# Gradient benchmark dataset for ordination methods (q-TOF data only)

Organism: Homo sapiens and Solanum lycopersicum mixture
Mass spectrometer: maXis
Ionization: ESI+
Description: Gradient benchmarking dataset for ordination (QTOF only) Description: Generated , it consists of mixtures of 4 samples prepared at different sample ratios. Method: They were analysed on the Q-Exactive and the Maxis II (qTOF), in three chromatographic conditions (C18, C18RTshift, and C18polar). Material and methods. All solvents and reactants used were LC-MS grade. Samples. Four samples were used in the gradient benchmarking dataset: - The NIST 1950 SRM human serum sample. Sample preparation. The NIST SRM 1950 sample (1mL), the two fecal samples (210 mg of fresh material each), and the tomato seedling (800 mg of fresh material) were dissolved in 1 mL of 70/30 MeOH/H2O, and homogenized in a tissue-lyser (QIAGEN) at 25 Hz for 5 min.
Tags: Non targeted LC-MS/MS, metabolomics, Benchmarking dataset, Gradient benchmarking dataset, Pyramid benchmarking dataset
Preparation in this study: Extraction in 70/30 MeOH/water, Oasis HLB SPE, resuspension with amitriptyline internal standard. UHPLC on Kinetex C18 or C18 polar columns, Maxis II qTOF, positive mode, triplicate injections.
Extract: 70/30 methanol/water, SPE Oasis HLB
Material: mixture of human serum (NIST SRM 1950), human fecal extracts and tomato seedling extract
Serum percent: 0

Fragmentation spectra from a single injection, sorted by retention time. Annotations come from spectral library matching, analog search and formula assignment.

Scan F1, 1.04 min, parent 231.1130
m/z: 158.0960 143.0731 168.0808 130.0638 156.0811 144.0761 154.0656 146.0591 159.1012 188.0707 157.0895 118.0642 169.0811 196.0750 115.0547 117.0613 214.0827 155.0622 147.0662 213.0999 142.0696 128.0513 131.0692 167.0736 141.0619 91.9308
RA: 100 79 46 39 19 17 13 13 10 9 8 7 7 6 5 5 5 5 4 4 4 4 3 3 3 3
label: [C11H12N+ (C2H3NO2 lost)] [C10H9N+•] [C12H10N+ (CH5NO2 lost)] - [C11H10N+ (C2H5NO2 lost)] - [C11H8N+ (C2H7NO2 lost)] [C9H8NO+ (C4H7NO lost)] - [C11H10NO2+ (C2H5N lost)] - [C8H8N+ (C5H7NO2 lost)] - [C13H10NO+ (H2O + NH3 lost)] - - - - - - - - - - - -
Which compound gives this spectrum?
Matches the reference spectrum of Tetrahydroharman-3-carboxylic acid. Formula C13H14N2O2, ion [M+H]+, structure CC1NC(C(=O)O)Cc2c1[nH]c1ccccc21. Compound class: Alkaloids and derivatives / Harmala alkaloids.

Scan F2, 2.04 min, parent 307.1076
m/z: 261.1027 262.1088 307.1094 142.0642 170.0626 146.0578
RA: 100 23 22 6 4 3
label: [C17H13N2O+ (CH2O2 lost)] - [C18H15N2O3+ (precursor)] [C10H8N+ (C8H7NO3 lost)] - -
Which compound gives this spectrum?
Ion C18H15N2O3+, likely [M+H]+ of C18H14N2O3; structure open.

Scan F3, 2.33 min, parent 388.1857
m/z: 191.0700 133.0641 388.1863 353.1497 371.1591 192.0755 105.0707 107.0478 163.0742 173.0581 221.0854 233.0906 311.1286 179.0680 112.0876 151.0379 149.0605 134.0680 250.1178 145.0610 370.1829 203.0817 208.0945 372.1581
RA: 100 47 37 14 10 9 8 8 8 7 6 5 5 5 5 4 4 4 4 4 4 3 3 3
label: [C11H11O3+ (C9H15N3O2 lost)] [C9H9O+] [C20H26N3O5+ (precursor)] [C20H21N2O4+ (H2O + NH3 lost)] [C20H23N2O5+ (NH3 lost)] - [C8H9+] - [C10H11O2+] - - [C12H13N2O3+ (C8H13NO2 lost)] [C19H19O4+ (CH7N3O lost)] - [C5H10N3+] - [C9H9O2+] - - - - - - -
Identity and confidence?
Ion C20H26N3O5+, likely [M+H]+ of C20H25N3O5; structure open.

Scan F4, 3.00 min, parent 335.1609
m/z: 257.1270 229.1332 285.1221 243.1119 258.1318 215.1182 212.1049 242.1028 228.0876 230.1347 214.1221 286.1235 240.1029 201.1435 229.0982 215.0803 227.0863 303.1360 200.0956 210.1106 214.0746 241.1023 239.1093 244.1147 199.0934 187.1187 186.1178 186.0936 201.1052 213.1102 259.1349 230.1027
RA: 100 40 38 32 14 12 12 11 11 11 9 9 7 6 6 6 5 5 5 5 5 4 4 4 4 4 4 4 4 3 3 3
label: [C15H17N2O2+ (C2H6O3 lost)] [C14H17N2O+ (C3H6O4 lost)] [C16H17N2O3+ (CH6O2 lost)] [C14H15N2O2+ (C3H8O3 lost)] - [C13H15N2O+ (C4H8O4 lost)] [C11H16O4+•] [C11H16NO5+ (C6H7N lost)] [C10H14NO5+ (C7H9N lost)] - [C14H16NO+ (C3H7NO4 lost)] - [C15H14NO2+ (C2H9NO3 lost)] - - [C12H11N2O2+ (C5H12O3 lost)] - - - - - - - - - - - - - - - -
What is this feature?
Ion C17H23N2O5+, likely [M+H]+ of C17H22N2O5; structure open.

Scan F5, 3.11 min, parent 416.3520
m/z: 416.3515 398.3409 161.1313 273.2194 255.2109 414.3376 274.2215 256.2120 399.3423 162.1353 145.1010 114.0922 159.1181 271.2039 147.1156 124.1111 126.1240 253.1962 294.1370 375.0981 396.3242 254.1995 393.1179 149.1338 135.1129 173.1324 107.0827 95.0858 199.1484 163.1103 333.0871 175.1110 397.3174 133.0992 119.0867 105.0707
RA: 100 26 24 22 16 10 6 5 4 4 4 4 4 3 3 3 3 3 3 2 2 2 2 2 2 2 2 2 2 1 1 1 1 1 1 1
label: [C27H46NO2+ (precursor)] [C27H44NO+ (H2O lost)] [C12H17+] [C19H29O+ (C8H17NO lost)] [C19H27+ (C8H19NO2 lost)] - - - - - [C11H13+] - - [C19H27O+ (C8H19NO lost)] - [C8H14N+] - - - - - - - - - [C13H17+] - [C7H11+] [C15H19+] - - [C12H15O+] - - - [C8H9+]
What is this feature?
Composition C27H46NO2+; not identified further. Possibly formed in the source.

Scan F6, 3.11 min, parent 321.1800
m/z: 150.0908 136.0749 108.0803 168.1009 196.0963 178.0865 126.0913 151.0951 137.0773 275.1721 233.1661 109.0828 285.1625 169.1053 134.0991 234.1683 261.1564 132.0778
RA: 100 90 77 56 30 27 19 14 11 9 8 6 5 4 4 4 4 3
label: [C9H12NO+ (C8H13NO3 lost)] [C8H10NO+ (C9H15NO3 lost)] [C7H10N+] [C9H14NO2+ (C8H11NO2 lost)] [C10H14NO3+ (C7H11NO lost)] [C10H12NO2+ (C7H13NO2 lost)] [C7H12NO+ (C10H13NO3 lost)] - - - - - - - - - - -
What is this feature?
Ion C17H25N2O4+, likely [M+H]+ of C17H24N2O4; structure open.

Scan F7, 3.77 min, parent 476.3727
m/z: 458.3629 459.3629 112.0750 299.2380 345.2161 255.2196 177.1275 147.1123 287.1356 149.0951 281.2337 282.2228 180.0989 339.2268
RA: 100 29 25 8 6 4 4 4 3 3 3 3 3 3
label: [C29H48NO3+ (H2O lost)] - [C6H10NO+] [C21H31O+ (C8H19NO3 lost)] - - [C12H17O+] - - - - - - -
What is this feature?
Composition C29H50NO4+; not identified further.

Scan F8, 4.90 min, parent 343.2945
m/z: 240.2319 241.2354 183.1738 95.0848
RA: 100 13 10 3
label: [C15H30NO+ (C4H9NO2 lost)] - [C12H23O+ (C7H16N2O2 lost)] -
Best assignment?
Composition C19H39N2O3+; not identified further. Class: Carboxylic acids and derivatives.

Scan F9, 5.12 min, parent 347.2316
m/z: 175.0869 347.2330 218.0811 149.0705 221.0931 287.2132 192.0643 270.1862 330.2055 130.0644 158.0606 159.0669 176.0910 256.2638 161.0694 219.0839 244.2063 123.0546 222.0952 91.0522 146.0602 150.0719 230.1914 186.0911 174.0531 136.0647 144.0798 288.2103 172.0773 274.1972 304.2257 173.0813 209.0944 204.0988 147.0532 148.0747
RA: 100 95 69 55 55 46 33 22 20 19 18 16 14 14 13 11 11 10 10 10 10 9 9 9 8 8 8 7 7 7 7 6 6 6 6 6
label: [C10H11N2O+ (C10H20O2 lost)] [C20H31N2O3+ (precursor)] [C12H12NO3+ (C8H19N lost)] [C8H9N2O+ (C12H22O2 lost)] [C11H13N2O3+ (C9H18 lost)] - [C10H10NO3+ (C10H21N lost)] [C18H24NO+ (C2H7NO2 lost)] [C20H28NO3+ (NH3 lost)] [C9H8N+] [C10H8NO+ (C10H23NO2 lost)] [C10H9NO+•] - - - - [C17H26N+ (C3H5NO3 lost)] [C6H7N2O+] - - [C9H8NO+] - - [C12H12NO+ (C8H19NO2 lost)] - - [C10H10N+] - - - [C19H30NO2+ (HNCO lost)] - - - - [C9H10NO+ (C11H21NO2 lost)]
Annotation?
Ion C20H31N2O3+, likely [M+H]+ of C20H30N2O3; structure open.

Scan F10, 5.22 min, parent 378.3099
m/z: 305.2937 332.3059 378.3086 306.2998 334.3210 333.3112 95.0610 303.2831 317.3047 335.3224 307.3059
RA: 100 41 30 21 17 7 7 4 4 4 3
label: [C20H37N2+ (C2H3NO2 lost)] [C21H38N3+ (CH2O2 lost)] [C22H40N3O2+ (precursor)] - [C21H40N3+ (CO2 lost)] - [C5H7N2+] - - - -
Annotation?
Ion C22H40N3O2+, likely [M+H]+ of C22H39N3O2; structure open. Class: Carboxylic acids and derivatives.
Structure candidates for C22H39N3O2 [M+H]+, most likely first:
CCCCCCCCCCCCCCCC1NC(C(=O)O)Cc2[nH]cnc21 (in silico), p=0.19
something else, p=0.81

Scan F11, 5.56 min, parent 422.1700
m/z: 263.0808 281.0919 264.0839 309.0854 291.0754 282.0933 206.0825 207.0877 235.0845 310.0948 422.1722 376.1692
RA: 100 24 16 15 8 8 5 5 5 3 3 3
label: [C16H11N2O2+ (C7H13NO3 lost)] [C16H13N2O3+ (C7H11NO2 lost)] - [C17H13N2O4+ (C6H11NO lost)] [C17H11N2O3+ (C6H13NO2 lost)] - - - - - [C23H24N3O5+ (precursor)] -
What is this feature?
Ion C23H24N3O5+, likely [M+H]+ of C23H23N3O5; structure open.
Structure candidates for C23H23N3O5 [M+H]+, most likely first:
CC(C)CC(NC(=O)c1cc2c([nH]c3ccccc32)c(-c2ccc(CO)o2)n1)C(=O)O (in silico), p=0.11
CCC(C)C(NC(=O)c1cc2c([nH]c3ccccc32)c(-c2ccc(CO)o2)n1)C(=O)O (in silico), p=0.08
something else, p=0.81

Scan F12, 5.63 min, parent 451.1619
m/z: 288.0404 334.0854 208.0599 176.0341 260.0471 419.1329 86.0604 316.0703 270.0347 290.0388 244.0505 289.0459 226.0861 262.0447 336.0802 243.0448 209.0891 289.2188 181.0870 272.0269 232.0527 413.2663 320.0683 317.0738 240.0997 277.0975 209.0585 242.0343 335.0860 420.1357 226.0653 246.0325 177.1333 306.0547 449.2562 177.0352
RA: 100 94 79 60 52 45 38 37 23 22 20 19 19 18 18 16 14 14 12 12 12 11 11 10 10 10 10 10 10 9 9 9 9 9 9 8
label: [C15H11ClNO3+ (C7H17NO3 lost)] [C17H17ClNO4+ (C5H11NO2 lost)] [C10H10NO4+] [C9H6NO3+] [C14H11ClNO2+ (C8H17NO4 lost)] - [C4H8NO+] - - - - - [C14H12NO2+] - - - - - - - [C13H11ClNO+] - [C16H15ClNO4+ (C6H13NO2 lost)] - [C9H19ClNO4+] [C16H18ClO2+ (C6H10N2O4 lost)] [C14H9O2+] - - - - - - - - -
What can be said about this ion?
Ion C22H28ClN2O6+, likely [M+H]+ of C22H27ClN2O6; structure open.
Structure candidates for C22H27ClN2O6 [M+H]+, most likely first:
N-acetylamlodipine, CCOC(=O)C1=C(COCCNC(C)=O)NC(C)=C(C(=O)OC)C1c1ccccc1Cl, p=0.55
something else, p=0.45

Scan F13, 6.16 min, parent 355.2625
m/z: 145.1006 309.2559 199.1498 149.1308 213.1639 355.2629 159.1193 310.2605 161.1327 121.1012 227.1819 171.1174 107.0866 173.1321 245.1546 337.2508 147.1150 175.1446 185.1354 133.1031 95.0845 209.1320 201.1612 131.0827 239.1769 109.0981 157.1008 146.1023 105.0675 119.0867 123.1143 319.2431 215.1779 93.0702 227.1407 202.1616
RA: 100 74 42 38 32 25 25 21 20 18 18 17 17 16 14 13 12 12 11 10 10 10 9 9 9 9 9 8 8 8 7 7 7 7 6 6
label: [C11H13+] [C23H33+ (CH2O2 lost)] - - [C16H21+ (C8H14O2 lost)] [C24H35O2+ (precursor)] - - [C12H17+ (C12H18O2 lost)] [C9H13+] - [C13H15+ (C11H20O2 lost)] - [C13H17+ (C11H18O2 lost)] [C16H21O2+ (C8H14 lost)] [C24H33O+ (H2O lost)] - - - - [C7H11+] [C16H17+ (C8H18O2 lost)] - - - - [C12H13+ (C12H22O2 lost)] - - - - [C24H31+ (2 H2O lost)] [C16H23+ (C8H12O2 lost)] [C7H9+] - -
What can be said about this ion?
Composition C24H35O2+; not identified further. Class: Steroids and steroid derivatives. Possibly formed in the source.

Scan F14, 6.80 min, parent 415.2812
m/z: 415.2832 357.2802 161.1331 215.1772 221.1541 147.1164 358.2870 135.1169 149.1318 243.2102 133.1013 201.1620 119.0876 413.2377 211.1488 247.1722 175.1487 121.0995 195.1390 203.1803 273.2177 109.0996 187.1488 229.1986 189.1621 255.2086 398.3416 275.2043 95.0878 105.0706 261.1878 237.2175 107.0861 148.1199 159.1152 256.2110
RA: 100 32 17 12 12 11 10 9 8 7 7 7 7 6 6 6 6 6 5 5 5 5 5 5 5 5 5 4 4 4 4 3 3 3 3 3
label: [C24H40NaO4+ (precursor)] [C24H37O2+ (H3NaO2 lost)] [C12H17+] - [C14H21O2+ (C10H19NaO2 lost)] [C11H15+] [C24H38O2+•] [C10H15+] [C11H17+] [C18H27+ (C6H13NaO4 lost)] [C10H13+] - - - - - [C13H19+] - - [C15H23+] - - [C14H19+] - - - - - - [C8H9+] - - [C8H11+] - - -
What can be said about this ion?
Formula C24H40O4, ion [M+Na]+. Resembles ChenoDeoxyCholic acid (CC(CCC(=O)O)C1CCC2C3C(O)CC4CC(O)CCC4(C)C3CCC12C) but not peak for peak; possibly an isomer. Ambiguous: Deoxycholic acid (CC(CCC(=O)O)C1CCC2C3CCC4CC(O)CCC4(C)C3CC(O)C12C) fits too. Compound class: Steroids and steroid derivatives.

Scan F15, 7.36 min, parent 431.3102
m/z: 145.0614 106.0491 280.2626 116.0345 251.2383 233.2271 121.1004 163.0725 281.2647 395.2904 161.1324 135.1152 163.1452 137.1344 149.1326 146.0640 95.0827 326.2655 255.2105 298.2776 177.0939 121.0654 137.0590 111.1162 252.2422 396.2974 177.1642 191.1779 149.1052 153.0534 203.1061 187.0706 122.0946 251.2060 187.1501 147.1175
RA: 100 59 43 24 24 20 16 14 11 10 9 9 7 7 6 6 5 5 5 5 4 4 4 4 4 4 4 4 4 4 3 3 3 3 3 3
label: [C5H9N2O3+] [C3H8NO3+] [C18H34NO+ (C4H9NO5 lost)] [C4H6NO3+] - [C17H29+ (C5H14N2O6 lost)] [C9H13+] - - [C22H39N2O4+ (2 H2O lost)] [C12H17+] - - - [C11H17+] - - - [C19H27+ (C3H16N2O6 lost)] - - [C8H9O+] [C8H9O2+] - - - - - - - - - - - - -
Annotation?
Ion C22H43N2O6+, likely [M+H]+ of C22H42N2O6; structure open. Class: Carboxylic acids and derivatives.
Structure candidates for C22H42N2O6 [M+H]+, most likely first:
N-3-hydroxy-13-methyl-hexadecanoyl glycyl-serine, CC(C)CCCCCCCCCCCC(O)CC(=O)NCC(=O)NC(CO)C(=O)O, p=0.53
CCCCCCCCCCCCCCC(O)CC(=O)NCC(=O)NC(CO)C(=O)O (in silico), p=0.04
something else, p=0.43

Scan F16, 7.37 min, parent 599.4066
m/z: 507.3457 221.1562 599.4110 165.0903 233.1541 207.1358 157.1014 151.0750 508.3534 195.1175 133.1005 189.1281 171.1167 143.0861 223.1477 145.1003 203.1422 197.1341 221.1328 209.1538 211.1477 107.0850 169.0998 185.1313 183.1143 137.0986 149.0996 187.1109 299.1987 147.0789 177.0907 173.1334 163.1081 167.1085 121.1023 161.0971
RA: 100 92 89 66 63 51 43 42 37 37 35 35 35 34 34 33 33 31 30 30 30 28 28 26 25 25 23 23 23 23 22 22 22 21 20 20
label: [C33H47O4+ (C7H8 lost)] - [C40H55O4+ (precursor)] [C10H13O2+] [C15H21O2+] - [C12H13+] [C9H11O2+] [C33H48O4+•] [C15H15+] [C10H13+] [C13H17O+] [C13H15+] [C11H11+] [C17H19+] [C11H13+] [C14H19O+] - [C17H17+] [C13H21O2+] [C16H19+] [C8H11+] - [C14H17+] - - - [C13H15O+] [C20H27O2+] - [C11H13O2+] - - - - -
Identity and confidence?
Composition C40H55O4+; not identified further. Class: Prenol lipids.

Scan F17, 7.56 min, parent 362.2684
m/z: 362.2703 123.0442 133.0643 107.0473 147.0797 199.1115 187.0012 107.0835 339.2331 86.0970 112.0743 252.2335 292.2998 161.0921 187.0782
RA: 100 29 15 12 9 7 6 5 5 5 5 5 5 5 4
label: [C22H36NO3+ (precursor)] [C7H7O2+] [C9H9O+] - [C10H11O+] [C14H15O+ (C8H21NO2 lost)] - - - [C5H12N+] - - - - -
What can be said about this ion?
Composition C22H36NO3+; not identified further.

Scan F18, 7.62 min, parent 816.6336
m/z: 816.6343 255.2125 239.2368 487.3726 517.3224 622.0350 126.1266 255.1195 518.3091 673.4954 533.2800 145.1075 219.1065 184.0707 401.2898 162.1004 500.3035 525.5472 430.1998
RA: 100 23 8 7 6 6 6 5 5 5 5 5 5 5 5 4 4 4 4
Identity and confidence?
No annotation.
